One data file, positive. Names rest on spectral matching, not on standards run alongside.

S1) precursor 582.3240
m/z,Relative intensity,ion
84.0414,4,
84.0806,12,C5H10N+
93.0353,2,
118.0863,2,
127.0861,3,C6H11N2O+
129.1014,55,C6H13N2O+
130.0437,2,
130.1023,3,
169.0409,2,
169.0581,2,
187.1051,2,
195.0746,3,
212.0970,3,
215.1356,13,
216.0986,2,
225.1210,2,
240.1300,5,C6H18N5O5+
287.1084,2,
343.2332,4,C16H31N4O4+
368.1920,7,C16H26N5O5+
465.2460,3,
474.6950,2,
479.0720,2,
484.2630,2,
488.7645,2,
492.7484,2,
579.2833,2,
582.3240,100,C26H44N7O8+ precursor
Ion C26H44N7O8+, likely [M+H]+ of C26H43N7O8; structure open. Likely class: Polypeptides. Elutes at 44 s.

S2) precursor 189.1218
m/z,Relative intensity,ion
83.0598,4,
85.9912,2,
86.0945,82,
87.0967,4,
96.0804,5,
98.0597,4,
103.9421,5,
106.9922,5,
108.9484,2,
115.0502,3,
120.0731,6,
121.0767,4,
126.0311,4,
132.1009,100,C6H14NO2+ (loss of C2H3NO)
133.1046,8,
141.0630,3,
141.9603,4,
142.9743,3,
143.1166,76,C7H15N2O+ (loss of CH2O2)
144.0614,2,
144.1176,12,
148.0523,4,
159.9706,3,
163.0458,4,
166.0928,6,
170.1113,2,
171.1013,2,
189.1212,43,C8H17N2O3+ precursor
C8H16N2O3, seen as [M+H]+. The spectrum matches Gly-Leu, CC(C)CC(NC(=O)CN)C(=O)O (MSI level 2). Regioisomers cannot be ruled out by MS2. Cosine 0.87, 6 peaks. Elutes at 33 s.

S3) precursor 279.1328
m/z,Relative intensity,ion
84.0422,2,
84.0783,4,
86.0586,3,
86.0964,2,C5H12N+
91.0524,12,
92.0570,2,
107.0456,2,
110.0688,2,
114.0544,3,C5H8NO2+
115.0591,2,
116.0694,77,C5H10NO2+
117.0720,6,
119.0483,13,C8H7O+
120.0777,4,
121.0635,2,C8H9O+
121.0844,3,
129.0995,6,
136.0742,100,C8H10NO+
137.0785,5,
147.0418,3,
150.0577,2,
175.1185,2,
235.0775,3,
260.1447,4,
261.1528,2,
262.1056,7,C14H16NO4+ (loss of NH3)
277.1693,3,
279.1323,34,C14H19N2O4+ precursor
C14H18N2O4, [M+H]+: tyrosyl-proline or an isomer (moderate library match). NC(Cc1ccc(O)cc1)C(=O)N1CCCC1C(=O)O. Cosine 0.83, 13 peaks. Elutes at 36 s.

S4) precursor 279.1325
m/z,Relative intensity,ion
80.0484,2,
84.0463,2,
84.0795,4,
85.0652,2,
91.0540,13,C7H7+
110.0692,2,
114.0544,3,C5H8NO2+
116.0692,51,C5H10NO2+
117.0687,3,
119.0470,10,
120.0542,4,
121.0820,4,
131.0701,2,
136.0741,100,C8H10NO+
137.0775,8,
147.0463,2,
156.0822,2,
157.1380,2,
167.0789,2,
190.0323,2,
216.0913,2,
217.0620,2,
220.0950,2,C12H14NO3+ (loss of C2H5NO)
230.1562,2,
259.0980,1,
261.1529,4,
262.0973,2,
279.1344,16,C14H19N2O4+ precursor
Tentative: tyrosyl-proline (C14H18N2O4, [M+H]+), NC(Cc1ccc(O)cc1)C(=O)N1CCCC1C(=O)O, or a close isomer. Class: Carboxylic acids and derivatives. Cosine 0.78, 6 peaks. Elutes at 37 s.

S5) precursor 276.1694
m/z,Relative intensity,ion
84.0439,5,C4H6NO+
84.0803,21,C5H10N+
86.0600,7,C4H8NO+
86.0945,3,
91.0521,21,
95.0486,5,C6H7O+
112.0755,12,C6H10NO+
113.0371,5,C9H5+
116.0695,32,C5H10NO2+
118.0650,5,C8H8N+
119.0468,9,C6H5N3+•
119.0771,4,
120.0793,56,C8H10N+
129.1024,4,C6H13N2O+
136.0743,46,C8H10NO+
158.0617,4,
168.0883,4,
175.0834,24,
176.0913,4,
186.1272,22,C13H16N+ (loss of C2H6N2O2)
187.1299,5,
231.1120,4,C13H15N2O2+ (loss of C2H7N)
231.1460,9,
235.1014,4,
258.1431,5,
259.1414,50,C15H19N2O2+ (loss of NH3)
260.1455,9,
276.1698,100,C15H22N3O2+ precursor
Composition C15H22N3O2+; not identified further. Likely class: Carboxylic acids and derivatives. Elutes at 36 s.
Structure candidates for C15H21N3O2 [M+H]+, most likely first: 3-(4-aminobutyl)-6-benzylpiperazine-2,5-dione, NCCCCC1NC(=O)C(Cc2ccccc2)NC1=O 0.22; CC(C)C1(C)N=C(C(N)Cc2ccc(O)cc2)NC1=O 0.06; not listed 0.72

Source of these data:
Source given for the study: Homo sapiens
Mass spectrometer: maXis
Preparation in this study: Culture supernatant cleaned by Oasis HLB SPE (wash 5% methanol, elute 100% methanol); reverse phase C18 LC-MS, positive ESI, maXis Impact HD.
Strain: Propionibacterium acnes HL063PA2
Setting: anaerobic
Method: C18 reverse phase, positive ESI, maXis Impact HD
Medium: reinforced clostridial medium
Material: culture supernatant
Extract: SPE, 100% methanol elution
Project: HMP cultures full set
Tags: bacteria, cultures, gut
